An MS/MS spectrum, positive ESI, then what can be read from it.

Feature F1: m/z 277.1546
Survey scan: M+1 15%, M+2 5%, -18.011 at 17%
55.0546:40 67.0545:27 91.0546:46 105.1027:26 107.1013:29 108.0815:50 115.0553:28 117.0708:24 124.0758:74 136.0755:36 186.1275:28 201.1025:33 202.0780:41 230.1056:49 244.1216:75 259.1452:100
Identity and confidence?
Formula C15H20N2O3 ([M+H]+), rings plus double bonds: 7. No structure assigned. Retention time: 383 s. Collision energy 40.
Annotated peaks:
- 259.1452 C15H19N2O2+ (loss of H2O)
- 244.1216 C14H16N2O2+•
- 230.1056 C13H14N2O2+•
- 201.1025 C12H13N2O+ (loss of C3H8O2)
- 186.1275 C13H16N+ (loss of C2H5NO3)
- 136.0755 C8H10NO+
- 124.0758 C7H10NO+
- 117.0708 C9H9+
- 115.0553 C9H7+
- 108.0815 C7H10N+
- 105.1027 C4H13N2O+
- 91.0546 C7H7+
- 67.0545 C5H7+
- 55.0546 C4H7+

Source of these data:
Organism or sample type: Homo sapiens
Mass spectrometer: Thermo Fusion Tribrid Orbitrap
Run details: material: feces; extract: 80% methanol with 0.1% formic acid; treatment: defined diet; chromatography: Reversed phase; BEH C18 column (2.1 × 100 mm, 1.7 µm particle size; )
Data set: Global profiling for human feces
